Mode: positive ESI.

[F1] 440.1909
299.1281	305	C18H19O4+
313.1434	367	C19H21O4+
327.1226	247
331.1542	228	C19H23O5+
341.1385	403	C20H21O5+ (loss of CH9NO4)
345.1339	332	C19H21O6+ (loss of C2H9NO3)
359.1111	231
359.1491	628	C20H23O6+ (loss of CH7NO3)
369.1324	240
377.1603	436	C20H25O7+ (loss of CH5NO2)
387.1437	604
405.1148	236
405.1545	999	C21H25O8+ (loss of H2O + NH3)
423.1696	608
C21H30NO9+; most likely C21H26O9 as [M+NH4]+. No structure assigned. Confidence 0.96. RT 4.9 min.

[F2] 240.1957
86.0606	126	C4H8NO+
87.0446	304	C4H7O2+
98.0605	67	C5H8NO+
102.0554	24
104.0710	999	C4H10NO2+
116.0709	91	C5H10NO2+
152.1068	26
162.0910	43
165.0910	34
170.1175	109	C9H16NO2+ (loss of C5H10)
172.1331	518	C9H18NO2+ (loss of C5H8)
180.1015	41
222.1118	45
240.1956	839	precursor
C14H26NO2+; most likely C14H25NO2 as [M+H]+. No structure assigned. Confidence 0.92. RT 4.9 min.
Candidates for C14H25NO2 [M+H]+, with the chance of each: CC(C)=CCN(CC=C(C)C)CCCC(=O)O (in silico), p=0.11 | not listed, p=0.89

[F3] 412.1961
137.0597	270	C8H9O2+
285.1487	245	C18H21O3+
313.1439	436	C19H21O4+ (loss of CH9NO4)
317.1387	280	C18H21O5+ (loss of C2H9NO3)
331.1174	387
331.1544	548	C19H23O5+ (loss of CH7NO3)
349.1279	359
349.1655	329	C19H25O6+ (loss of CH5NO2)
359.1117	250
359.1493	660	C20H23O6+ (loss of 2 H2O + NH3)
377.1219	574
377.1605	999	C20H25O7+ (loss of H2O + NH3)
395.1331	424
395.1714	502	C20H27O8+ (loss of NH3)
C20H30NO8+; most likely C20H26O8 as [M+NH4]+. No structure assigned. Confidence 0.98. RT 5.0 min.

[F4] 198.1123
93.0704	11
95.0859	16
96.0812	20
110.0604	43	C6H8NO+ (loss of C4H8O2)
121.0650	25
124.0758	999	C7H10NO+ (loss of C3H6O2)
138.0913	205	C8H12NO+ (loss of C2H4O2)
149.0596	15
152.1069	61	C9H14NO+ (loss of CH2O2)
166.0862	129	C9H12NO2+ (loss of CH4O)
170.1174	14
180.0996	14
198.1123	386	precursor
C10H16NO3+; most likely C10H15NO3 as [M+H]+. No structure assigned. Confidence 0.73. RT 5.0 min.

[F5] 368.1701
241.1223	229	C16H17O2+
245.1172	243	C15H17O3+
259.1334	270	C16H19O3+
269.1180	232	C17H17O3+ (loss of CH9NO4)
287.1283	543	C17H19O4+ (loss of CH7NO3)
305.1388	525	C17H21O5+ (loss of CH5NO2)
315.1230	453	C18H19O5+ (loss of 2 H2O + NH3)
315.1597	508
333.1337	999	C18H21O6+ (loss of H2O + NH3)
333.1705	385
336.1083	355
350.1611	267	C18H24NO6+ (loss of H2O)
351.1445	991	C18H23O7+ (loss of NH3)
368.1705	432	precursor
Composition C18H26NO7+; not identified further. Confidence 1.00. RT 5.0 min.

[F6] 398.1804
229.1223	205	C15H17O2+
257.1171	254	C16H17O3+
271.1332	306	C17H19O3+
285.1126	227	C17H17O4+
289.1440	274	C17H21O4+
299.1282	347	C18H19O4+ (loss of CH9NO4)
303.1232	284	C17H19O5+ (loss of C2H9NO3)
317.1387	638	C18H21O5+ (loss of CH7NO3)
335.1497	494	C18H23O6+ (loss of CH5NO2)
345.1335	555	C19H21O6+ (loss of 2 H2O + NH3)
345.1707	213
363.1443	999	C19H23O7+ (loss of H2O + NH3)
381.1551	675	C19H25O8+ (loss of NH3)
398.1829	222	precursor
C19H28NO8+; most likely C19H24O8 as [M+NH4]+. No structure assigned. Confidence 0.98. RT 5.1 min.

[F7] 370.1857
229.1220	272
243.1379	269	C16H19O2+
261.1124	217	C15H17O4+
271.1329	360	C17H19O3+ (loss of CH9NO4)
275.1277	292
289.1073	298	C16H17O5+ (loss of C2H11NO2)
289.1433	603
307.1174	375
307.1541	392	C17H23O5+ (loss of CH5NO2)
317.1384	668	C18H21O5+ (loss of 2 H2O + NH3)
335.1119	564
335.1491	999	C18H23O6+ (loss of H2O + NH3)
353.1220	420
353.1598	714	C18H25O7+ (loss of NH3)
C18H28NO7+; most likely C18H24O7 as [M+NH4]+. No structure assigned. Confidence 0.99. RT 5.1 min.

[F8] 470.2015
283.1332	277
311.1279	257	C19H19O4+
329.1390	294	C19H21O5+
343.1541	303	C20H23O5+
357.1328	366
371.1490	447	C21H23O6+ (loss of CH9NO4)
375.1442	330	C20H23O7+ (loss of C2H9NO3)
389.1601	569	C21H25O7+ (loss of CH7NO3)
403.1392	322	C21H23O8+ (loss of CH9NO2)
407.1759	306
417.1523	663
421.1533	247
435.1667	999	C22H27O9+ (loss of H2O + NH3)
453.1816	421
C22H32NO10+; most likely C22H28O10 as [M+NH4]+. No structure assigned. Confidence 0.94. RT 5.2 min.

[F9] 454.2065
313.1435	328	C19H21O4+
355.1544	422	C21H23O5+ (loss of CH9NO4)
359.1504	303	C20H23O6+ (loss of C2H9NO3)
373.1272	415
373.1657	667	C21H25O6+ (loss of CH7NO3)
383.1495	320	C22H23O6+ (loss of H9NO3)
391.1323	351
391.1830	293
401.1619	766	C22H25O7+ (loss of 2 H2O + NH3)
419.1295	481
419.1710	999	C22H27O8+ (loss of H2O + NH3)
437.1392	317
437.1914	483
454.2043	293	precursor
C22H32NO9+; most likely C22H28O9 as [M+NH4]+. No structure assigned. Likely class: Prenol lipids. Confidence 0.95. RT 5.2 min.

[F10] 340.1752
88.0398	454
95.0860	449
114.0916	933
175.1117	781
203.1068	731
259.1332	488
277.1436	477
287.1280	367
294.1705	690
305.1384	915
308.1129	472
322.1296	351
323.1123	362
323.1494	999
Not annotated. RT 5.2 min.

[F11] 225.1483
85.0290	999	C4H5O2+
99.0445	240	C5H7O2+
107.0859	156	C8H11+
109.0651	124	C7H9O+
121.1015	121	C9H13+
123.0807	133	C8H11O+
123.1170	632	C9H15+
151.0753	132	C9H11O2+ (loss of C4H10O)
165.0910	150	C10H13O2+ (loss of C3H8O)
167.1066	141	C10H15O2+ (loss of C3H6O)
179.1067	126	C11H15O2+ (loss of C2H6O)
207.1038	103
207.1379	859	C13H19O2+ (loss of H2O)
225.1484	256	precursor
Composition C13H21O3+; not identified further. Confidence 1.00. RT 5.2 min.

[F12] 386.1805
231.1017	197
245.1172	297	C15H17O3+
259.1336	308	C16H19O3+
273.1129	280	C16H17O4+
277.1440	206	C16H21O4+
287.1285	345	C17H19O4+ (loss of CH9NO4)
291.1235	353	C16H19O5+ (loss of C2H9NO3)
305.1390	601	C17H21O5+ (loss of CH7NO3)
319.1187	249	C17H19O6+ (loss of CH9NO2)
323.1498	443	C17H23O6+ (loss of CH5NO2)
333.1341	592	C18H21O6+ (loss of 2 H2O + NH3)
337.1293	247	C17H21O7+ (loss of CH7NO)
351.1445	999	C18H23O7+ (loss of H2O + NH3)
369.1552	526	C18H25O8+ (loss of NH3)
C18H28NO8+; most likely C18H24O8 as [M+NH4]+. No structure assigned. Confidence 0.98. RT 5.3 min.

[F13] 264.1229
101.0602	27
160.0755	31
176.1063	21
177.0910	28
180.1021	40
186.0912	90	C12H12NO+ (loss of C2H6O3)
204.1019	999	C12H14NO2+ (loss of C2H4O2)
204.1393	27
206.1175	49	C12H16NO2+ (loss of C2H2O2)
219.1015	31
232.0969	51	C13H14NO3+ (loss of CH4O)
246.1120	41
246.1482	22
264.1230	657	precursor
Composition C14H18NO4+; not identified further. Confidence 1.00. RT 5.3 min.

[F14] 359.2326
85.0401	112	C3H5N2O+
107.0858	221	C8H11+
122.0965	232	C8H12N+
133.1012	267	C10H13+
135.0804	235	C9H11O+
146.0962	116	C10H12N+
149.0960	317	C10H13O+
160.1120	113	C11H14N+
161.0960	275	C11H13O+
164.1069	257	C10H14NO+
176.1068	177	C11H14NO+
196.1331	132	C11H18NO2+
205.1334	829	C12H17N2O+
359.2328	999	precursor
Composition C21H31N2O3+; not identified further. Confidence 0.93. RT 5.4 min.

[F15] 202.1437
79.0548	106	C6H7+
81.0704	39
83.0860	125	C6H11+
93.0703	58	C7H9+
97.1015	426	C7H13+
107.0858	387	C8H11+ (loss of C2H9NO3)
124.1121	128	C8H14N+ (loss of C2H6O3)
125.0961	577	C8H13O+ (loss of C2H7NO2)
135.0803	293	C9H11O+ (loss of CH9NO2)
142.1225	161	C8H16NO+ (loss of C2H4O2)
152.1068	151	C9H14NO+ (loss of CH6O2)
153.0908	230	C9H13O2+ (loss of CH7NO)
170.1173	999	C9H16NO2+ (loss of CH4O)
171.1013	39
C10H20NO3+; most likely C10H19NO3 as [M+H]+. No structure assigned. Confidence 0.99. RT 5.5 min.
Candidates for C10H19NO3 [M+H]+, with the chance of each: methyl 9-amino-9-oxononanoate, COC(=O)CCCCCCCC(N)=O, p=0.42 | 10-amino-10-oxodecanoic acid, NC(=O)CCCCCCCCC(=O)O, p=0.03 | 8-amino-3,6-dimethyl-8-oxooctanoic acid, CC(CCC(C)CC(=O)O)CC(N)=O, p=0.03 | not listed, p=0.52

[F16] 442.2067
301.1437	391	C18H21O4+
315.1225	370
329.1388	488	C19H21O5+
343.1542	467	C20H23O5+ (loss of CH9NO4)
347.1494	409	C19H23O6+ (loss of C2H9NO3)
361.1273	360
361.1647	548	C20H25O6+ (loss of CH7NO3)
375.1441	361	C20H23O7+ (loss of CH9NO2)
379.1381	357
379.1763	335	C20H27O7+ (loss of CH5NO2)
389.1598	712	C21H25O7+ (loss of 2 H2O + NH3)
407.1304	476
407.1707	999	C21H27O8+ (loss of H2O + NH3)
425.1904	380
C21H32NO9+; most likely C21H28O9 as [M+NH4]+. No structure assigned. Confidence 0.98. RT 5.7 min.

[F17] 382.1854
241.1222	241	C16H17O2+
255.1377	218
259.1332	215	C16H19O3+
273.1483	229
283.1328	250	C18H19O3+ (loss of CH9NO4)
287.1276	267
301.1434	592	C18H21O4+ (loss of CH7NO3)
319.1540	519	C18H23O5+ (loss of CH5NO2)
329.1382	428
329.1751	198
347.1489	999	C19H23O6+ (loss of H2O + NH3)
347.1862	236
365.1594	937
382.1841	258	precursor
C19H28NO7+; most likely C19H24O7 as [M+NH4]+. No structure assigned. Confidence 0.96. RT 5.8 min.

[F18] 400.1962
190.1590	828	C13H20N+
245.1171	310
259.1331	330	C16H19O3+
287.1280	403	C17H19O4+
301.1433	436
305.1381	414
319.1541	696	C18H23O5+ (loss of CH7NO3)
333.1335	322	C18H21O6+ (loss of CH9NO2)
337.1277	339
337.1649	441	C18H25O6+ (loss of CH5NO2)
347.1489	721	C19H23O6+ (loss of 2 H2O + NH3)
365.1215	355
365.1595	999	C19H25O7+ (loss of H2O + NH3)
383.1705	468	C19H27O8+ (loss of NH3)
Composition C19H30NO8+; not identified further. Confidence 1.00. RT 5.8 min.

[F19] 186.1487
79.0548	57	C6H7+
81.0704	69	C6H9+
91.0547	314	C7H7+ (loss of C3H13NO2)
93.0703	285	C7H9+ (loss of C3H11NO2)
95.0860	923	C7H11+ (loss of C3H9NO2)
100.0761	51	C5H10NO+ (loss of C5H10O)
109.1015	890	C8H13+ (loss of C2H7NO2)
112.1123	74	C7H14N+ (loss of C3H6O2)
119.0857	576	C9H11+ (loss of CH9NO2)
134.0965	175	C9H12N+ (loss of CH8O2)
136.1121	101	C9H14N+ (loss of CH6O2)
137.0961	999	C9H13O+ (loss of CH7NO)
154.1226	326	C9H16NO+ (loss of CH4O)
186.1488	919	precursor
Composition C10H20NO2+; not identified further. Confidence 1.00. RT 5.8 min.

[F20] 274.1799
82.0657	68	C5H8N+
94.0656	56	C6H8N+
112.0760	433	C6H10NO+
134.0965	28	C9H12N+
145.1010	26	C11H13+
146.0965	29	C10H12N+
148.1121	24	C10H14N+
160.1120	107	C11H14N+
174.1277	76	C12H16N+
178.1226	87	C11H16NO+ (loss of C6H8O)
188.1433	45	C13H18N+ (loss of C4H6O2)
189.1512	34
272.1643	50
274.1800	999	precursor
Composition C17H24NO2+; not identified further. Confidence 1.00. RT 5.9 min.

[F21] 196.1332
95.0860	13
105.0703	29
107.0858	25
108.0812	12
122.0966	27
133.0649	28
136.0755	17
150.0913	110	C9H12NO+ (loss of C2H6O)
150.1275	34
152.1070	21
163.0990	15
164.1066	11
178.1226	999	C11H16NO+ (loss of H2O)
196.1332	838	precursor
Composition C11H18NO2+; not identified further. Confidence 1.00. RT 6.0 min.

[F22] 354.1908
88.0398	384
175.1118	259	C12H15O+
203.1066	351	C13H15O2+
231.1378	223	C15H19O2+
262.1074	432
273.1486	423	C17H21O3+ (loss of CH7NO3)
291.1231	241	C16H19O5+ (loss of C2H9NO)
291.1592	401	C17H23O4+ (loss of CH5NO2)
301.1435	410	C18H21O4+ (loss of 2 H2O + NH3)
319.1174	304
319.1545	999	C18H23O5+ (loss of H2O + NH3)
337.1276	371
337.1647	827	C18H25O6+ (loss of NH3)
354.1917	331	precursor
Composition C18H28NO6+; not identified further. Confidence 1.00. RT 6.1 min.

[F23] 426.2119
285.1499	381	C18H21O3+
313.1451	417	C19H21O4+
327.1611	410	C20H23O4+ (loss of CH9NO4)
331.1558	464	C19H23O5+ (loss of C2H9NO3)
345.1340	402	C19H21O6+ (loss of C2H11NO2)
345.1718	669	C20H25O5+ (loss of CH7NO3)
363.1446	377	C19H23O7+ (loss of C2H9NO)
363.1821	370	C20H27O6+ (loss of CH5NO2)
373.1664	675	C21H25O6+ (loss of 2 H2O + NH3)
377.1619	346	C20H25O7+ (loss of CH7NO)
391.1382	553
391.1777	999	C21H27O7+ (loss of H2O + NH3)
409.1490	408
409.1889	579
C21H32NO8+; most likely C21H28O8 as [M+NH4]+. No structure assigned. Confidence 0.97. RT 6.1 min.

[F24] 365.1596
99.0445	318	C5H7O2+
199.1118	353	C14H15O+
213.1277	300	C15H17O+
227.1070	331	C15H15O2+
241.1219	356
255.1382	311	C17H19O2+
259.1328	351	C16H19O3+
287.1283	394	C17H19O4+ (loss of C2H6O3)
301.1439	432	C18H21O4+ (loss of CH2O2 + H2O)
319.1546	405	C18H23O5+ (loss of CH2O2)
333.1387	310
347.1494	546	C19H23O6+ (loss of H2O)
347.1860	298
365.1620	999	precursor
Composition C19H25O7+; not identified further. Confidence 1.00. RT 6.1 min.

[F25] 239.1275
85.0290	919	C4H5O2+
95.0860	485	C7H11+
97.0652	399	C6H9O+
107.0859	553	C8H11+
121.0650	275	C8H9O+
125.0962	999	C8H13O+
137.0961	905	C9H13O+
139.0754	389	C8H11O2+
161.0960	450	C11H13O+ (loss of C2H6O3)
163.0753	374	C10H11O2+ (loss of C3H8O2)
179.1065	678	C11H15O2+ (loss of C2H4O2)
203.1066	285	C13H15O2+ (loss of 2 H2O)
221.1170	734	C13H17O3+ (loss of H2O)
239.1274	621	precursor
C13H19O4+; most likely C13H18O4 as [M+H]+. No structure assigned. Confidence 0.96. RT 6.1 min.

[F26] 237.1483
93.0703	41	C7H9+
99.0444	33	C5H7O2+
109.0651	48	C7H9O+
121.0649	58	C8H9O+
131.0855	47	C10H11+
135.0804	61	C9H11O+
137.0597	63	C8H9O2+
139.0752	34	C8H11O2+ (loss of C6H10O)
159.1167	283	C12H15+ (loss of C2H6O3)
163.0752	100	C10H11O2+ (loss of C4H10O)
177.1272	93	C12H17O+ (loss of C2H4O2)
181.0858	158	C10H13O3+ (loss of C4H8)
219.1378	89	C14H19O2+ (loss of H2O)
237.1483	999	precursor
C14H21O3+; most likely C14H20O3 as [M+H]+. No structure assigned. Confidence 0.90. RT 6.1 min.

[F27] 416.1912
160.1118	204	C11H14N+
186.1276	999	C13H16N+
188.1433	97	C13H18N+
212.1432	127	C15H18N+
226.1588	439	C16H20N+
275.1279	94	C16H19O4+
303.1224	122
321.1331	140
335.1490	123	C18H23O6+ (loss of CH7NO3)
349.1281	118
353.1598	106	C18H25O7+ (loss of CH5NO2)
367.1389	127	C18H23O8+ (loss of CH7NO)
380.2944	92
381.1540	191
Composition C19H30NO9+; not identified further. Confidence 0.91. RT 6.2 min.

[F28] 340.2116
79.0548	239	C6H7+
91.0547	356	C7H7+
93.0704	267	C7H9+
105.0702	258	C8H9+
117.0701	230	C9H9+
119.0857	264	C9H11+
131.0856	311	C10H11+
145.1011	225	C11H13+
199.1117	260
217.1224	233
304.1906	528
305.1380	603
322.2012	999	C18H28NO4+ (loss of H2O)
323.1486	446
Composition C18H30NO5+; not identified further. Confidence 0.99. RT 6.2 min.

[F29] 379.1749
157.1013	392	C12H13+
241.1223	523	C16H17O2+
255.1383	590	C17H19O2+
269.1519	379
273.1487	463	C17H21O3+
283.1334	396	C18H19O3+ (loss of C2H8O4)
297.1489	429	C19H21O3+ (loss of CH6O4)
301.1437	567	C18H21O4+ (loss of C2H6O3)
315.1597	685	C19H23O4+ (loss of CH2O2 + H2O)
333.1704	497	C19H25O5+ (loss of CH2O2)
343.1548	605	C20H23O5+ (loss of 2 H2O)
361.1655	812	C20H25O6+ (loss of H2O)
362.1653	393
379.1762	999	precursor
C20H27O7+; most likely C20H26O7 as [M+H]+. No structure assigned. Confidence 0.91. RT 6.2 min.

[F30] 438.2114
315.1593	284	C19H23O4+
325.1435	348	C20H21O4+
339.1590	397
343.1544	364	C20H23O5+ (loss of C2H9NO3)
357.1701	664	C21H25O5+ (loss of CH7NO3)
371.1524	280
375.1429	334
375.1809	410	C21H27O6+ (loss of CH5NO2)
385.1645	564	C22H25O6+ (loss of 2 H2O + NH3)
403.1354	397
403.1755	999	C22H27O7+ (loss of H2O + NH3)
406.2199	297
421.1444	354
421.1936	781
C22H32NO8+; most likely C22H28O8 as [M+NH4]+. No structure assigned. Confidence 0.96. RT 6.3 min.

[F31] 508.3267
81.0705	24	C6H9+
82.0657	18
91.0547	19
93.0704	37	C7H9+
95.0496	15
109.0652	16
110.0967	568	C7H12N+
150.1277	18
416.3162	42	C26H42NO3+ (loss of C2H4O4)
434.3264	110	C26H44NO4+ (loss of C2H2O3)
454.2957	20
472.3056	146
490.3162	507	C28H44NO6+ (loss of H2O)
508.3278	999	precursor
Composition C28H46NO7+; not identified further. Confidence 1.00. RT 6.3 min.

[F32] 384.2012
117.0912	674	C6H13O2+
229.1221	314
243.1381	288	C16H19O2+
285.1493	338	C18H21O3+ (loss of CH9NO4)
289.1080	279	C16H17O5+ (loss of C3H13NO2)
289.1443	387	C17H21O4+ (loss of C2H9NO3)
303.1601	598	C18H23O4+ (loss of CH7NO3)
321.1338	342	C17H21O6+ (loss of C2H9NO)
321.1708	434	C18H25O5+ (loss of CH5NO2)
331.1548	632	C19H23O5+ (loss of 2 H2O + NH3)
349.1277	462
349.1659	999	C19H25O6+ (loss of H2O + NH3)
367.1384	383
367.1765	565	C19H27O7+ (loss of NH3)
C19H30NO7+; most likely C19H26O7 as [M+NH4]+. No structure assigned. Confidence 0.96. RT 6.3 min.

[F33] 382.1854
241.1220	271
255.1375	235
273.1486	253	C17H21O3+
287.1279	378	C17H19O4+ (loss of C2H9NO3)
301.1433	555
301.1798	252
305.1379	274
319.1541	615	C18H23O5+ (loss of CH5NO2)
329.1382	469
329.1751	308
347.1489	951	C19H23O6+ (loss of H2O + NH3)
347.1859	514
365.1595	999	C19H25O7+ (loss of NH3)
365.1970	236
C19H28NO7+; most likely C19H24O7 as [M+NH4]+. No structure assigned. Confidence 0.95. RT 6.3 min.

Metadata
Source given for the study: environmental samples
MS platform: Q Exactive
Setting: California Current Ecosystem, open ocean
Extract: solid-phase extraction, PPL cartridge
Material: seawater dissolved organic matter
Study: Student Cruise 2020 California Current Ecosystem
